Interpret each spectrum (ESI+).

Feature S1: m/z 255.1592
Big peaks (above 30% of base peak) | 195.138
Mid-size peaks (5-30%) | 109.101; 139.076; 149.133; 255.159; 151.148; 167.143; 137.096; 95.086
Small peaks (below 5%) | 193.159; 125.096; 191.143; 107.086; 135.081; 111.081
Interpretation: The ion is C14H23O4+. RT 8.6 min.
Peak formulas, by exact mass: 255.159 = precursor; 195.138 = C12H19O2+ loss of C2H4O2; 193.159 = C13H21O+ loss of CH2O3; 167.143 = C11H19O+ loss of C3H4O3; 151.148 = C11H19+ loss of C3H4O4; 149.133 = C11H17+ loss of C3H6O4; 139.076 = C8H11O2+ loss of C6H12O2; 137.096 = C9H13O+ loss of C5H10O3; 109.101 = C8H13+ loss of C6H10O4; 95.086 = C7H11+ loss of C7H12O4

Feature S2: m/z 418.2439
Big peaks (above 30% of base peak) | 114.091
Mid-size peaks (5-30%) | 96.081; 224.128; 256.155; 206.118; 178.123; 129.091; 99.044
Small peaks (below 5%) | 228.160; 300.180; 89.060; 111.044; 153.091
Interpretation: The ion is C20H36NO8+. RT 8.9 min.
Peak formulas, by exact mass: 300.180 = C15H26NO5+ loss of C5H10O3; 256.155 = C13H22NO4+ loss of C7H14O4; 228.160 = C12H22NO3+ loss of C8H14O5; 224.128 = C12H18NO3+ loss of C8H18O5; 206.118 = C12H16NO2+; 178.123 = C11H16NO+; 129.091 = C7H13O2+; 114.091 = C6H12NO+; 111.044 = C6H7O2+; 99.044 = C5H7O2+; 96.081 = C6H10N+; 89.060 = C4H9O2+

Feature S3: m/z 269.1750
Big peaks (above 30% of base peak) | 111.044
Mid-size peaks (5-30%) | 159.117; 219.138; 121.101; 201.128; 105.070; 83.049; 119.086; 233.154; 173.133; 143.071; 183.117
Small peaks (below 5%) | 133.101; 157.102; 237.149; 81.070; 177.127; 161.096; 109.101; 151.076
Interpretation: Likely formula C15H24O4 ([M+H]+, ion C15H25O4+). RT 8.8 min.
Peak formulas, by exact mass: 233.154 = C15H21O2+ loss of 2 H2O; 219.138 = C14H19O2+ loss of CH6O2; 201.128 = C14H17O+ loss of CH8O3; 183.117 = C14H15+ loss of CH10O4; 173.133 = C13H17+ loss of C2H8O4; 159.117 = C12H15+ loss of C3H10O4; 157.102 = C12H13+ loss of C3H12O4; 143.071 = C7H11O3+ loss of C8H14O; 133.101 = C10H13+ loss of C5H12O4; 121.101 = C9H13+ loss of C6H12O4; 119.086 = C9H11+ loss of C6H14O4; 111.044 = C6H7O2+ loss of C9H18O2; 105.070 = C8H9+ loss of C7H16O4; 83.049 = C5H7O+ loss of C10H18O3

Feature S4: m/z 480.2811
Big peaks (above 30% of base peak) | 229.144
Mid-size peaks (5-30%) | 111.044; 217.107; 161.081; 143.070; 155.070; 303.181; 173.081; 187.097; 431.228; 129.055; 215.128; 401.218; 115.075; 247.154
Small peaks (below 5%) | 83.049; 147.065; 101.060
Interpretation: Likely formula C22H38O10 ([M+NH4]+, ion C22H42NO10+). Likely class: Carboxylic acids and derivatives. RT 8.9 min.
Peak formulas, by exact mass: 431.228 = C21H35O9+ loss of CH7NO; 401.218 = C20H33O8+ loss of C2H9NO2; 303.181 = C15H27O6+ loss of C7H15NO4; 247.154 = C12H23O5+; 229.144 = C12H21O4+; 217.107 = C10H17O5+; 215.128 = C11H19O4+; 187.097 = C9H15O4+; 173.081 = C8H13O4+; 161.081 = C7H13O4+; 155.070 = C8H11O3+; 143.070 = C7H11O3+; 129.055 = C6H9O3+; 115.075 = C6H11O2+; 111.044 = C6H7O2+; 83.049 = C5H7O+

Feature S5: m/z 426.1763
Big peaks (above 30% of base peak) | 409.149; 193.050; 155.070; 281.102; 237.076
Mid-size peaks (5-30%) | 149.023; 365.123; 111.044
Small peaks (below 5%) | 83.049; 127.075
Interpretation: Likely formula C20H24O9 ([M+NH4]+, ion C20H28NO9+). Likely class: Carboxylic acids and derivatives. RT 8.8 min.
Peak formulas, by exact mass: 409.149 = C20H25O9+ loss of NH3; 365.123 = C18H21O8+ loss of C2H7NO; 281.102 = C14H17O6+ loss of C6H11NO3; 237.076 = C12H13O5+ loss of C8H15NO4; 193.050 = C10H9O4+; 155.070 = C8H11O3+; 149.023 = C8H5O3+; 111.044 = C6H7O2+; 83.049 = C5H7O+
Ranked candidates for C20H24O9 [M+NH4]+: O=C1CCCCC(=O)OCCOC(=O)c2cccc(c2)C(=O)OCCOCCO1, p=0.10; O=C1CCCCC(=O)OCCOC(=O)c2ccccc2C(=O)OCCOCCO1, p=0.05; not listed, p=0.85

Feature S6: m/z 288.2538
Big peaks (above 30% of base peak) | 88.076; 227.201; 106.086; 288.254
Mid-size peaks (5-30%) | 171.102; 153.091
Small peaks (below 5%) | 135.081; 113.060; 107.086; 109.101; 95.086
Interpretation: Formula C16H33NO3, ion [M+H]+. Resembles Lauryl diethanolamide (CCCCCCCCCCCC(=O)N(CCO)CCO) but not peak for peak; possibly an isomer. Chain isomers are possible. (Lipids and lipid-like molecules > Fatty Acyls). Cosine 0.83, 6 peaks. RT 8.9 min.
Peak formulas, by exact mass: 288.254 = precursor; 227.201 = C14H27O2+ loss of C2H7NO; 109.101 = C8H13+ loss of C8H21NO3; 106.086 = C4H12NO2+ loss of C12H22O; 95.086 = C7H11+ loss of C9H23NO3; 88.076 = C4H10NO+

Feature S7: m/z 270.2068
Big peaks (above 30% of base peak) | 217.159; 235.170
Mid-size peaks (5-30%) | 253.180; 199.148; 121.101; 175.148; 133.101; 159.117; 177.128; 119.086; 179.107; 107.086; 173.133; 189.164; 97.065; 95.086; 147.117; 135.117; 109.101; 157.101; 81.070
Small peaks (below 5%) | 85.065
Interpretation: Likely formula C15H24O3 ([M+NH4]+, ion C15H28NO3+). RT 9.0 min.
Peak formulas, by exact mass: 253.180 = C15H25O3+ loss of NH3; 235.170 = C15H23O2+ loss of H2O + NH3; 217.159 = C15H21O+ loss of 2 H2O + NH3; 199.148 = C15H19+ loss of H9NO3; 189.164 = C14H21+ loss of CH7NO3; 177.128 = C12H17O+ loss of C3H11NO2; 175.148 = C13H19+ loss of C2H9NO3; 173.133 = C13H17+ loss of C2H11NO3; 159.117 = C12H15+ loss of C3H13NO3; 157.101 = C12H13+ loss of C3H15NO3; 147.117 = C11H15+ loss of C4H13NO3; 135.117 = C10H15+ loss of C5H13NO3; 133.101 = C10H13+ loss of C5H15NO3; 121.101 = C9H13+ loss of C6H15NO3; 119.086 = C9H11+ loss of C6H17NO3; 109.101 = C8H13+ loss of C7H15NO3; 107.086 = C8H11+ loss of C7H17NO3; 97.065 = C6H9O+ loss of C9H19NO2; 95.086 = C7H11+ loss of C8H17NO3; 85.065 = C5H9O+ loss of C10H19NO2; 81.070 = C6H9+ loss of C9H19NO3

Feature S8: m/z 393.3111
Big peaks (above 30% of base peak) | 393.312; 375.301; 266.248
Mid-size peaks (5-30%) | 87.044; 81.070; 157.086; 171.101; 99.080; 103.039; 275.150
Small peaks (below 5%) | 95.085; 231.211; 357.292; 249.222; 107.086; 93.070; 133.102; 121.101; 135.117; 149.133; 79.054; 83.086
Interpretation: The ion is C23H41N2O3+. RT 8.7 min.
Peak formulas, by exact mass: 393.312 = precursor; 375.301 = C23H39N2O2+ loss of H2O; 266.248 = C17H32NO+ loss of C6H9NO2; 249.222 = C17H29O+ loss of C6H12N2O2; 231.211 = C17H27+ loss of C6H14N2O3; 171.101 = C9H15O3+; 157.086 = C8H13O3+; 135.117 = C10H15+; 133.102 = C10H13+; 121.101 = C9H13+; 107.086 = C8H11+; 103.039 = C4H7O3+; 99.080 = C6H11O+; 95.085 = C7H11+; 93.070 = C7H9+; 87.044 = C4H7O2+; 81.070 = C6H9+

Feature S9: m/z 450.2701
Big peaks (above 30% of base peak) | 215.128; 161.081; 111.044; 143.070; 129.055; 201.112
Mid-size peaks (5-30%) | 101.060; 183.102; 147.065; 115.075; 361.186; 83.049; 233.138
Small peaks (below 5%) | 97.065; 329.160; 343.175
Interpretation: Likely formula C21H36O9 ([M+NH4]+, ion C21H40NO9+). RT 8.9 min.
Peak formulas, by exact mass: 361.186 = C17H29O8+ loss of C4H11NO; 233.138 = C11H21O5+; 215.128 = C11H19O4+; 201.112 = C10H17O4+; 183.102 = C10H15O3+; 161.081 = C7H13O4+; 147.065 = C6H11O4+; 143.070 = C7H11O3+; 129.055 = C6H9O3+; 115.075 = C6H11O2+; 111.044 = C6H7O2+; 101.060 = C5H9O2+; 83.049 = C5H7O+

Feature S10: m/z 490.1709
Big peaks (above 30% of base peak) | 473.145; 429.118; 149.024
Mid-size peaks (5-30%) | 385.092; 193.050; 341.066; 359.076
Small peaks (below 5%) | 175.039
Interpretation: Likely formula C24H24O10 ([M+NH4]+, ion C24H28NO10+). Likely class: Carboxylic acids and derivatives. RT 8.9 min.
Peak formulas, by exact mass: 473.145 = C24H25O10+ loss of NH3; 429.118 = C22H21O9+ loss of C2H7NO; 385.092 = C20H17O8+ loss of C4H11NO2; 359.076 = C18H15O8+ loss of C6H13NO2; 341.066 = C18H13O7+ loss of C6H15NO3; 193.050 = C10H9O4+; 175.039 = C10H7O3+; 149.024 = C8H5O3+
Ranked candidates for C24H24O10 [M+NH4]+: O=C1OCCOCCOC(=O)c2ccc(cc2)C(=O)OCCOCCOC(=O)c2ccc1cc2, p=0.22; O=C1OCCOCCOC(=O)c2cccc(c2)C(=O)OCCOCCOC(=O)c2cccc1c2, p=0.13; O=C1OCCOCCOC(=O)c2ccccc2C(=O)OCCOCCOC(=O)c2ccccc21, p=0.05; not listed, p=0.60

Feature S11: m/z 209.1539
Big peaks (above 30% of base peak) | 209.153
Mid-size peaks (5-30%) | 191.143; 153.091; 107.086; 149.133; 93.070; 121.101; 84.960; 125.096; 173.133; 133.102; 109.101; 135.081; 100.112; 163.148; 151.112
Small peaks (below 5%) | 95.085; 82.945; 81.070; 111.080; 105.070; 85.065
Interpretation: The ion is C13H21O2+. RT 8.9 min.
Peak formulas, by exact mass: 209.153 = precursor; 191.143 = C13H19O+ loss of H2O; 173.133 = C13H17+ loss of 2 H2O; 163.148 = C12H19+ loss of CH2O2; 153.091 = C9H13O2+ loss of C4H8; 151.112 = C10H15O+ loss of C3H6O; 149.133 = C11H17+ loss of C2H4O2; 135.081 = C9H11O+ loss of C4H10O; 133.102 = C10H13+ loss of C3H8O2; 125.096 = C8H13O+ loss of C5H8O; 121.101 = C9H13+ loss of C4H8O2; 111.080 = C7H11O+ loss of C6H10O; 109.101 = C8H13+ loss of C5H8O2; 107.086 = C8H11+ loss of C5H10O2; 105.070 = C8H9+ loss of C5H12O2; 95.085 = C7H11+ loss of C6H10O2; 93.070 = C7H9+ loss of C6H12O2; 85.065 = C5H9O+ loss of C8H12O; 81.070 = C6H9+ loss of C7H12O2
Ranked candidates for C13H20O2 [M+H]+: CC(=O)C=CC12OC1(C)CCCC2(C)C, p=0.11; 3,3,5-trimethyl-4-[(E)-3-oxobut-1-enyl]cyclohexan-1-one, CC(=O)C=CC1C(C)CC(=O)CC1(C)C, p=0.03; not listed, p=0.86

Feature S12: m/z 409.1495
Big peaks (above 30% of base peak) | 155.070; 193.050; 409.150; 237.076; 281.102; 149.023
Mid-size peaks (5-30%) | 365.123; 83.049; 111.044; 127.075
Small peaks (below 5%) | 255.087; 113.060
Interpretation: The ion is C20H25O9+. Likely class: Carboxylic acids and derivatives. RT 8.8 min.
Peak formulas, by exact mass: 409.150 = precursor; 365.123 = C18H21O8+ loss of C2H4O; 281.102 = C14H17O6+ loss of C6H8O3; 255.087 = C12H15O6+ loss of C8H10O3; 237.076 = C12H13O5+ loss of C8H12O4; 193.050 = C10H9O4+; 155.070 = C8H11O3+; 149.023 = C8H5O3+; 127.075 = C7H11O2+; 113.060 = C6H9O2+; 111.044 = C6H7O2+; 83.049 = C5H7O+

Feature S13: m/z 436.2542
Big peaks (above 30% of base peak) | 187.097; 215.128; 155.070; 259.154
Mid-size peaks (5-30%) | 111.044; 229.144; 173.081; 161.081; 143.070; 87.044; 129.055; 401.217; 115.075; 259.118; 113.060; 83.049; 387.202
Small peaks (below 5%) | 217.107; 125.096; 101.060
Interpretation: Likely formula C20H34O9 ([M+NH4]+, ion C20H38NO9+). RT 8.8 min.
Peak formulas, by exact mass: 401.217 = C20H33O8+ loss of H2O + NH3; 387.202 = C19H31O8+ loss of CH7NO; 259.154 = C13H23O5+ loss of C7H15NO4; 259.118 = C12H19O6+ loss of C8H19NO3; 229.144 = C12H21O4+; 217.107 = C10H17O5+; 215.128 = C11H19O4+; 187.097 = C9H15O4+; 173.081 = C8H13O4+; 161.081 = C7H13O4+; 155.070 = C8H11O3+; 143.070 = C7H11O3+; 129.055 = C6H9O3+; 115.075 = C6H11O2+; 113.060 = C6H9O2+; 111.044 = C6H7O2+; 87.044 = C4H7O2+; 83.049 = C5H7O+

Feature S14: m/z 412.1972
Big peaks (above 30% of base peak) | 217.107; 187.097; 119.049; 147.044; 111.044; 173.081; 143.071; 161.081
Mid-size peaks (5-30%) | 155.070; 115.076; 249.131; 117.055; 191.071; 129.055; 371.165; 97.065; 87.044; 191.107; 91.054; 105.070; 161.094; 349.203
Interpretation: Likely formula C20H26O8 ([M+NH4]+, ion C20H30NO8+). RT 8.8 min.
Peak formulas, by exact mass: 217.107 = C10H17O5+ loss of C10H13NO3; 191.107 = C12H15O2+; 191.071 = C11H11O3+; 187.097 = C9H15O4+; 173.081 = C8H13O4+; 161.081 = C7H13O4+; 155.070 = C8H11O3+; 147.044 = C9H7O2+; 143.071 = C7H11O3+; 129.055 = C6H9O3+; 119.049 = C8H7O+; 117.055 = C5H9O3+; 115.076 = C6H11O2+; 111.044 = C6H7O2+; 105.070 = C8H9+; 97.065 = C6H9O+; 91.054 = C7H7+; 87.044 = C4H7O2+

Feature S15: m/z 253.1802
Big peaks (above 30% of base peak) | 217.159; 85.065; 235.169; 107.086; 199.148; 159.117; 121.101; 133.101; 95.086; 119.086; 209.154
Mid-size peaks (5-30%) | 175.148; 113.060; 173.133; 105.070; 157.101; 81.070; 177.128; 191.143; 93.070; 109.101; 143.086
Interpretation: The ion is C15H25O3+. RT 9.0 min.
Peak formulas, by exact mass: 235.169 = C15H23O2+ loss of H2O; 217.159 = C15H21O+ loss of 2 H2O; 209.154 = C13H21O2+ loss of C2H4O; 199.148 = C15H19+ loss of 3 H2O; 191.143 = C13H19O+ loss of C2H6O2; 177.128 = C12H17O+ loss of C3H8O2; 175.148 = C13H19+ loss of C2H6O3; 173.133 = C13H17+ loss of C2H8O3; 159.117 = C12H15+ loss of C3H10O3; 157.101 = C12H13+ loss of C3H12O3; 133.101 = C10H13+ loss of C5H12O3; 121.101 = C9H13+ loss of C6H12O3; 119.086 = C9H11+ loss of C6H14O3; 113.060 = C6H9O2+ loss of C9H16O; 109.101 = C8H13+ loss of C7H12O3; 107.086 = C8H11+ loss of C7H14O3; 105.070 = C8H9+ loss of C7H16O3; 95.086 = C7H11+ loss of C8H14O3; 93.070 = C7H9+ loss of C8H16O3; 85.065 = C5H9O+ loss of C10H16O2; 81.070 = C6H9+ loss of C9H16O3

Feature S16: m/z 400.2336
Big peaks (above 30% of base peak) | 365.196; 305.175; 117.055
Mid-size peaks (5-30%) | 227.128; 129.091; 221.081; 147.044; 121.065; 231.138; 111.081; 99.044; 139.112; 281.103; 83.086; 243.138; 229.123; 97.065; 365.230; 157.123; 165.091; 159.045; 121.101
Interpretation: Likely formula C20H30O7 ([M+NH4]+, ion C20H34NO7+). RT 9.0 min.
Peak formulas, by exact mass: 365.196 = C20H29O6+ loss of H2O + NH3; 305.175 = C18H25O4+ loss of C2H9NO3; 227.128 = C12H19O4+ loss of C8H15NO3; 165.091 = C10H13O2+; 159.045 = C10H7O2+; 157.123 = C9H17O2+; 147.044 = C9H7O2+; 139.112 = C9H15O+; 129.091 = C7H13O2+; 121.101 = C9H13+; 121.065 = C8H9O+; 117.055 = C5H9O3+; 111.081 = C7H11O+; 99.044 = C5H7O2+; 97.065 = C6H9O+; 83.086 = C6H11+

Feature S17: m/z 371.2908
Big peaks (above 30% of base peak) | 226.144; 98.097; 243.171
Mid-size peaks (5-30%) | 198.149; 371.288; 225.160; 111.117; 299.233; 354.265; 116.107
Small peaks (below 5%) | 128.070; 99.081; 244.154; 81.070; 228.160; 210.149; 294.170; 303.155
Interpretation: The ion is C20H39N2O4+. RT 8.8 min.
Peak formulas, by exact mass: 371.288 = precursor; 354.265 = C20H36NO4+ loss of NH3; 299.233 = C16H31N2O3+ loss of C4H8O; 244.154 = C12H22NO4+ loss of C8H17N; 243.171 = C12H23N2O3+ loss of C8H16O; 226.144 = C12H20NO3+ loss of C8H19NO; 225.160 = C12H21N2O2+ loss of C8H18O2; 198.149 = C11H20NO2+ loss of C9H19NO2; 128.070 = C6H10NO2+; 116.107 = C6H14NO+; 111.117 = C8H15+; 99.081 = C6H11O+; 98.097 = C6H12N+; 81.070 = C6H9+

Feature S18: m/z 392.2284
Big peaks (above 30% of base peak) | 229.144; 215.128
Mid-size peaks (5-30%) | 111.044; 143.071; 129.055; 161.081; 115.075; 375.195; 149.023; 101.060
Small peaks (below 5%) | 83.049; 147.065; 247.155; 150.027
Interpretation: Likely formula C18H30O8 ([M+NH4]+, ion C18H34NO8+). Likely class: Carboxylic acids and derivatives. RT 8.8 min.
Peak formulas, by exact mass: 247.155 = C12H23O5+ loss of C6H11NO3; 229.144 = C12H21O4+ loss of C6H13NO4; 215.128 = C11H19O4+ loss of C7H15NO4; 161.081 = C7H13O4+; 149.023 = C8H5O3+; 147.065 = C6H11O4+; 143.071 = C7H11O3+; 129.055 = C6H9O3+; 115.075 = C6H11O2+; 111.044 = C6H7O2+; 101.060 = C5H9O2+; 83.049 = C5H7O+
Ranked candidates for C18H30O8 [M+NH4]+: CC(C)(COC(=O)CCCCCC(=O)O)COC(=O)CCCCC(=O)O (in silico), p=0.15; not listed, p=0.85

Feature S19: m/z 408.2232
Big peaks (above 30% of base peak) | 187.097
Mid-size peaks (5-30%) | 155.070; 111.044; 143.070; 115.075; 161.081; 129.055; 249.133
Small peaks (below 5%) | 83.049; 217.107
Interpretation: Likely formula C18H30O9 ([M+NH4]+, ion C18H34NO9+). Likely class: Carboxylic acids and derivatives. RT 8.6 min.
Peak formulas, by exact mass: 249.133 = C11H21O6+ loss of C7H13NO3; 217.107 = C10H17O5+ loss of C8H17NO4; 187.097 = C9H15O4+; 161.081 = C7H13O4+; 155.070 = C8H11O3+; 143.070 = C7H11O3+; 129.055 = C6H9O3+; 115.075 = C6H11O2+; 111.044 = C6H7O2+; 83.049 = C5H7O+
Ranked candidates for C18H30O9 [M+NH4]+: COC(=O)CCCCC(=O)OCCOCCOC(=O)CCCCC(=O)OC (in silico), p=0.16; CCCC(C(=O)OC)C(=O)OCCOCCOC(=O)C(CCC)C(=O)OC, p=0.05; COC(=O)C(C(=O)OCCOCCOC(=O)C(C(=O)OC)C(C)C)C(C)C, p=0.05; not listed, p=0.74

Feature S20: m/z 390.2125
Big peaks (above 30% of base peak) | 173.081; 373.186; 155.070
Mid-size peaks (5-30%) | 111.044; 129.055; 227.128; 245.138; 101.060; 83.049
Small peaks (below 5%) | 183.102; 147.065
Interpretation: Likely formula C18H28O8 ([M+NH4]+, ion C18H32NO8+). Likely class: Carboxylic acids and derivatives. RT 8.9 min.
Peak formulas, by exact mass: 373.186 = C18H29O8+ loss of NH3; 245.138 = C12H21O5+ loss of C6H11NO3; 227.128 = C12H19O4+ loss of C6H13NO4; 173.081 = C8H13O4+; 155.070 = C8H11O3+; 129.055 = C6H9O3+; 111.044 = C6H7O2+; 101.060 = C5H9O2+; 83.049 = C5H7O+
Ranked candidates for C18H28O8 [M+NH4]+: O=C1CCCCC(=O)OCCOC(=O)CCCCC(=O)OCCCCO1 (in silico), p=0.11; not listed, p=0.89

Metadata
Source given for the study: environmental samples
Acquired on: Q Exactive
Study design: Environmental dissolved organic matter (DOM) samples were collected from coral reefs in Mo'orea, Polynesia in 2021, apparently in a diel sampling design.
Setting: coral reef
Material: reef water dissolved organic matter
Title: Moorea2021 Diel PearlJam Recharge
Keywords: Coral reefs, DOM
Repository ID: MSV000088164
